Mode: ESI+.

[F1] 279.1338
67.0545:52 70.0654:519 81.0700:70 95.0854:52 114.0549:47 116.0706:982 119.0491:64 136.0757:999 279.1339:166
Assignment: Level 2: tyrosyl-proline | C14H18N2O4 | [M+H]+ | NC(Cc1ccc(O)cc1)C(=O)N1CCCC1C(=O)O. Class: Carboxylic acids and derivatives. RT = 0.5 min.
Peak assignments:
- 70.0654 = C4H8N+ pyrrolinium (proline/pyrrolidine immonium)
- 114.0549 = C5H8NO2+ from *N1CCCC1C(=O)O
- 116.0706 = C5H10NO2+ from *N1CCCC1C(=O)O
- 119.0491 = C8H7O+ (C6H12N2O3 lost)
- 136.0757 = C8H10NO+ tyrosine immonium
- 279.1339 = C14H19N2O4+ (precursor)

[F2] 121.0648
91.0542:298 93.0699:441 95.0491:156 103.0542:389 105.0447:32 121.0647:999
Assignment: Ion formula C8H9O+; adduct and structure open. Estimated probability 1.00. RT = 0.4 min.
Peak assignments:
- 91.0542 = C7H7+ (CH2O lost)
- 93.0699 = C7H9+ (CO lost)
- 95.0491 = C6H7O+ (C2H2 lost)
- 103.0542 = C8H7+ (H2O lost)
- 121.0647 = C8H9O+ (precursor)

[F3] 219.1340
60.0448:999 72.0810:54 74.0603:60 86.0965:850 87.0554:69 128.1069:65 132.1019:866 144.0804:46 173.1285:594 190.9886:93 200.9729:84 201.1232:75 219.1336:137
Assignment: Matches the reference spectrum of Serylleucine. Formula C9H18N2O4, ion [M+H]+, structure CC(C)CC(NC(=O)C(N)CO)C(=O)O. Alternative with the same formula: Ser-Ile (CCC(C)C(NC(=O)C(N)CO)C(=O)O). Compound class: Organic acids and derivatives > Carboxylic acids and derivatives. RT = 0.5 min.
Peak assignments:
- 60.0448 = C2H6NO+ (C7H13NO3 lost)
- 72.0810 = C4H10N+ (C5H9NO4 lost)
- 74.0603 = C3H8NO+ (C6H11NO3 lost)
- 86.0965 = C5H12N+ (C4H7NO4 lost)
- 87.0554 = C3H7N2O+ (C6H12O3 lost)
- 128.1069 = C7H14NO+ (C2H5NO3 lost)
- 132.1019 = C6H14NO2+ (C3H5NO2 lost)
- 173.1285 = C8H17N2O2+ (CH2O2 lost)
- 201.1232 = C9H17N2O3+ (H2O lost)
- 219.1336 = C9H19N2O4+ (precursor)

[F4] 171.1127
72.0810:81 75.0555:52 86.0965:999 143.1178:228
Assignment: Ion formula C8H15N2O2+; adduct and structure open. Class: Carboxylic acids and derivatives. Estimated probability 1.00. RT = 0.6 min.
Peak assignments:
- 72.0810 = C4H10N+ (C4H5NO2 lost)
- 75.0555 = C2H7N2O+ (C6H8O lost)
- 86.0965 = C5H12N+ (C3H3NO2 lost)
- 143.1178 = C7H15N2O+ (CO lost)

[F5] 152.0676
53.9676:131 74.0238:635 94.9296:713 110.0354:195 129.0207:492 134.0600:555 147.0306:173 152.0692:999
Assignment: No annotation. RT = 0.2 min

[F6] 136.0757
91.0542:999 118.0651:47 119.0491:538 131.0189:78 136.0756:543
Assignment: Ion formula C8H10NO+; adduct and structure open. May be an in-source fragment. Estimated probability 1.00. RT = 0.4 min.
Peak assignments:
- 91.0542 = C7H7+ (CH3NO lost)
- 118.0651 = C8H8N+ (H2O lost)
- 119.0491 = C8H7O+ (NH3 lost)
- 136.0756 = C8H10NO+ (precursor)

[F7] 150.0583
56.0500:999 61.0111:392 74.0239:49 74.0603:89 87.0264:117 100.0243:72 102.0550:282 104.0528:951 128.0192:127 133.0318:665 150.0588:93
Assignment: Putatively Methionine (C5H11NO2S, [M+H]+): CSCCC(N)C(=O)O. RT = 0.3 min.
Peak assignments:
- 56.0500 = C3H6N+ (C2H6O2S lost)
- 61.0111 = C2H5S+ (C3H7NO2 lost)
- 74.0239 = C2H4NO2+ (C3H8S lost)
- 74.0603 = C3H8NO+ (C2H4OS lost)
- 87.0264 = C4H7S+ (CH5NO2 lost)
- 102.0550 = C4H8NO2+ (CH4S lost)
- 104.0528 = C4H10NS+ (CH2O2 lost)
- 133.0318 = C5H9O2S+ (NH3 lost)
- 150.0588 = C5H12NO2S+ (precursor)

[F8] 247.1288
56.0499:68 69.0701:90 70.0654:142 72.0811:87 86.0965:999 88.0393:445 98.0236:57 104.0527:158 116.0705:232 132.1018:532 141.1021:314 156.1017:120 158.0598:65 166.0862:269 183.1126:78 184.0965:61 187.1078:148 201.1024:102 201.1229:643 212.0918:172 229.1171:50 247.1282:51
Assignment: Putatively aspartylleucine (C10H18N2O5, [M+H]+): CC(C)CC(NC(=O)C(N)CC(=O)O)C(=O)O A positional isomer or stereoisomer could give the same spectrum. RT = 0.6 min.
Peak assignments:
- 56.0499 = C3H6N+ (C7H13NO5 lost)
- 69.0701 = C5H9+ (C5H10N2O5 lost)
- 70.0654 = C4H8N+ (C6H11NO5 lost)
- 72.0811 = C4H10N+ (C6H9NO5 lost)
- 86.0965 = C5H12N+ (C5H7NO5 lost)
- 88.0393 = C3H6NO2+ (C7H13NO3 lost)
- 98.0236 = C4H4NO2+ (C6H15NO3 lost)
- 116.0705 = C5H10NO2+ (C5H9NO3 lost)
- 132.1018 = C6H14NO2+ (C4H5NO3 lost)
- 141.1021 = C7H13N2O+ (C3H6O4 lost)
- 156.1017 = C8H14NO2+ (C2H5NO3 lost)
- 166.0862 = C9H12NO2+ (CH7NO3 lost)
- 183.1126 = C9H15N2O2+ (CH2O2 + H2O lost)
- 184.0965 = C9H14NO3+ (CH5NO2 lost)
- 187.1078 = C8H15N2O3+ (C2H4O2 lost)
- 201.1229 = C9H17N2O3+ (CH2O2 lost)
- 212.0918 = C10H14NO4+ (H2O + NH3 lost)
- 247.1282 = C10H19N2O5+ (precursor)

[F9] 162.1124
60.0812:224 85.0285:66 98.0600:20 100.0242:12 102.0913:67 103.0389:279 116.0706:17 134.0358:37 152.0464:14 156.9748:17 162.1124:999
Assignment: Ion formula C7H16NO3+; adduct and structure open. Class: Organonitrogen compounds. Estimated probability 1.00. RT = 0.3 min.
Peak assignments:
- 60.0812 = C3H10N+ (C4H6O3 lost)
- 85.0285 = C4H5O2+ (C3H11NO lost)
- 98.0600 = C5H8NO+ (C2H8O2 lost)
- 102.0913 = C5H12NO+ (C2H4O2 lost)
- 103.0389 = C4H7O3+ (C3H9N lost)
- 116.0706 = C5H10NO2+ (C2H6O lost)
- 162.1124 = C7H16NO3+ (precursor)

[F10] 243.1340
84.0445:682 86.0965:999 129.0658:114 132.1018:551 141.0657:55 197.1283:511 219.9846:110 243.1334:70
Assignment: Ion formula C11H19N2O4+; adduct and structure open. Class: Carboxylic acids and derivatives. Estimated probability 1.00. RT = 0.6 min.
Peak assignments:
- 84.0445 = C4H6NO+ (C7H13NO3 lost)
- 86.0965 = C5H12N+ (C6H7NO4 lost)
- 129.0658 = C5H9N2O2+ (C6H10O2 lost)
- 132.1018 = C6H14NO2+ (C5H5NO2 lost)
- 141.0657 = C6H9N2O2+ (C5H10O2 lost)
- 197.1283 = C10H17N2O2+ (CH2O2 lost)
- 243.1334 = C11H19N2O4+ (precursor)

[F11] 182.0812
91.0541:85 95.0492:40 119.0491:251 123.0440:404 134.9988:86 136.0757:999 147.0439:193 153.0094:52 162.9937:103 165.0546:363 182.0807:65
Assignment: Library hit: Tyrosine; C9H11NO3; [M+H]+; NC(Cc1ccc(O)cc1)C(=O)O. Class: Organic acids and derivatives > Carboxylic acids and derivatives. RT = 0.3 min.
Peak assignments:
- 91.0541 = C7H7+ (C2H5NO3 lost)
- 95.0492 = C6H7O+ (C3H5NO2 lost)
- 119.0491 = C8H7O+ (CH5NO2 lost)
- 123.0440 = C7H7O2+ (C2H5NO lost)
- 136.0757 = C8H10NO+ (CH2O2 lost)
- 147.0439 = C9H7O2+ (H2O + NH3 lost)
- 165.0546 = C9H9O3+ (NH3 lost)
- 182.0807 = C9H12NO3+ (precursor)

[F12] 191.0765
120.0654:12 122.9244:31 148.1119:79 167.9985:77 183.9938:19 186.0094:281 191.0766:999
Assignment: No annotation. RT = 0.3 min

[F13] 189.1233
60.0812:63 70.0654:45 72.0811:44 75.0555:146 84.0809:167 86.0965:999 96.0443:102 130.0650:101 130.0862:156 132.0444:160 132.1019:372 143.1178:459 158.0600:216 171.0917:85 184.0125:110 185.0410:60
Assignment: C8H17N2O3+; most likely C8H16N2O3 as [M+H]+. No structure assigned. Class: Carboxylic acids and derivatives. Estimated probability 0.97. RT = 0.5 min.
Ranked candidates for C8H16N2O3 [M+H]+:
- 0.24 Gly-Ile, CCC(C)C(NC(=O)CN)C(=O)O
- 0.09 Gly-Leu, CC(C)CC(NC(=O)CN)C(=O)O
- 0.04 3-methyl-2-(methylcarbamoylamino)pentanoic acid, CCC(C)C(NC(=O)NC)C(=O)O
- 0.63 other
Peak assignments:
- 60.0812 = C3H10N+ (C5H7NO3 lost)
- 70.0654 = C4H8N+ (C4H9NO3 lost)
- 72.0811 = C4H10N+ (C4H7NO3 lost)
- 75.0555 = C2H7N2O+ (C6H10O2 lost)
- 84.0809 = C5H10N+ (C3H7NO3 lost)
- 86.0965 = C5H12N+ (C3H5NO3 lost)
- 96.0443 = C5H6NO+ (C3H11NO2 lost)
- 130.0862 = C6H12NO2+ (C2H5NO lost)
- 132.1019 = C6H14NO2+ (C2H3NO lost)
- 143.1178 = C7H15N2O+ (CH2O2 lost)

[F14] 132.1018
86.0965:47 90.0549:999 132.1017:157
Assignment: C6H14NO2+; most likely C6H13NO2 as [M+H]+. No structure assigned. Estimated probability 0.98. RT = 0.3 min.
Ranked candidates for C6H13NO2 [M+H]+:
- 0.06 2-(propan-2-ylamino)propanoic acid, CC(C)NC(C)C(=O)O
- 0.05 Leucine, CC(C)CC(N)C(=O)O
- 0.89 other
Peak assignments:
- 86.0965 = C5H12N+ (CH2O2 lost)
- 90.0549 = C3H8NO2+ (C3H6 lost)
- 132.1017 = C6H14NO2+ (precursor)

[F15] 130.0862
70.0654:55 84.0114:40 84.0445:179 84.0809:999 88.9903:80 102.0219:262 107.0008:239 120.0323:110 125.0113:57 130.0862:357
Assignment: C6H12NO2+; most likely C6H11NO2 as [M+H]+. No structure assigned. Class: Carboxylic acids and derivatives. Estimated probability 0.97. RT = 0.6 min.
Ranked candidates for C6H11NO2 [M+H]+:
- 0.12 Pipecolic acid, O=C(O)C1CCCCN1
- 0.05 cycloleucine, NC1(C(=O)O)CCCC1
- 0.03 2-iminohexanoic acid, CCCCC(=N)C(=O)O
- 0.80 other
Peak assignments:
- 70.0654 = C4H8N+ (C2H4O2 lost)
- 84.0445 = C4H6NO+ (C2H6O lost)
- 84.0809 = C5H10N+ (CH2O2 lost)
- 130.0862 = C6H12NO2+ (precursor)

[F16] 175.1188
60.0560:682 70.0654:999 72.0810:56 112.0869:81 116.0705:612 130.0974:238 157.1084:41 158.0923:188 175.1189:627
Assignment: C6H14N4O2, seen as [M+H]+. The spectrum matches Arginine, NC(CCCN=C(N)N)C(=O)O (MSI level 2). RT = 0.3 min.
Peak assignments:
- 70.0654 = C4H8N+ (C2H7N3O2 lost)
- 72.0810 = C4H10N+ (C2H5N3O2 lost)
- 112.0869 = C5H10N3+ (CH5NO2 lost)
- 116.0705 = C5H10NO2+ from *CCCC(N)C(=O)O
- 130.0974 = C5H12N3O+ (CH3NO lost)
- 157.1084 = C6H13N4O+ (H2O lost)
- 158.0923 = C6H12N3O2+ (NH3 lost)
- 175.1189 = C6H15N4O2+ (precursor)

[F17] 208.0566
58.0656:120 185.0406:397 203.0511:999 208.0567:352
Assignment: Unknown. RT = 0.5 min

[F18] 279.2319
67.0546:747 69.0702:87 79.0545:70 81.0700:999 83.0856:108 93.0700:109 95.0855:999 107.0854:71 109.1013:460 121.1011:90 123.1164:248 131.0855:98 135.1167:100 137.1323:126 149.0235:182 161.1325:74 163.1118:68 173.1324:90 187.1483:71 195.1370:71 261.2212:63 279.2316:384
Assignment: Ion formula C18H31O2+; adduct and structure open. Class: Fatty Acyls. Estimated probability 1.00. RT = 0.1 min.
Peak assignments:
- 67.0546 = C5H7+
- 69.0702 = C5H9+
- 79.0545 = C6H7+
- 81.0700 = C6H9+ (C12H22O2 lost)
- 83.0856 = C6H11+ (C12H20O2 lost)
- 93.0700 = C7H9+ (C11H22O2 lost)
- 95.0855 = C7H11+ (C11H20O2 lost)
- 107.0854 = C8H11+ (C10H20O2 lost)
- 109.1013 = C8H13+ (C10H18O2 lost)
- 121.1011 = C9H13+ (C9H18O2 lost)
- 123.1164 = C9H15+ (C9H16O2 lost)
- 131.0855 = C10H11+ (C8H20O2 lost)
- 135.1167 = C10H15+ (C8H16O2 lost)
- 137.1323 = C10H17+ (C8H14O2 lost)
- 161.1325 = C12H17+ (C6H14O2 lost)
- 163.1118 = C11H15O+ (C7H16O lost)
- 195.1370 = C12H19O2+ (C6H12 lost)
- 261.2212 = C18H29O+ (H2O lost)
- 279.2316 = C18H31O2+ (precursor)

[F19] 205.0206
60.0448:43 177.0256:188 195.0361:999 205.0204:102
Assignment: Not annotated. RT = 0.4 min

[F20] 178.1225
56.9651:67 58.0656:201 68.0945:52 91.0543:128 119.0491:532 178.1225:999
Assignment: Ion formula C11H16NO+; adduct and structure open. Estimated probability 1.00. RT = 0.2 min.
Ranked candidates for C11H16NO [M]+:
- 0.34 (3-formylphenyl)methyl-trimethylazanium, C[N+](C)(C)Cc1cccc(C=O)c1
- 0.27 (2-formylphenyl)methyl-trimethylazanium, C[N+](C)(C)Cc1ccccc1C=O
- 0.16 trimethyl(phenacyl)azanium, C[N+](C)(C)CC(=O)c1ccccc1
- 0.04 (4-formylphenyl)methyl-trimethylazanium, C[N+](C)(C)Cc1ccc(C=O)cc1
- 0.19 other
Peak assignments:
- 58.0656 = C3H8N+ (C8H8O lost)
- 91.0543 = C7H7+ (C4H9NO lost)
- 119.0491 = C8H7O+ (C3H9N lost)
- 178.1225 = C11H16NO+ (precursor)

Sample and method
Source given for the study: environmental samples
MS platform: Q Exactive
Study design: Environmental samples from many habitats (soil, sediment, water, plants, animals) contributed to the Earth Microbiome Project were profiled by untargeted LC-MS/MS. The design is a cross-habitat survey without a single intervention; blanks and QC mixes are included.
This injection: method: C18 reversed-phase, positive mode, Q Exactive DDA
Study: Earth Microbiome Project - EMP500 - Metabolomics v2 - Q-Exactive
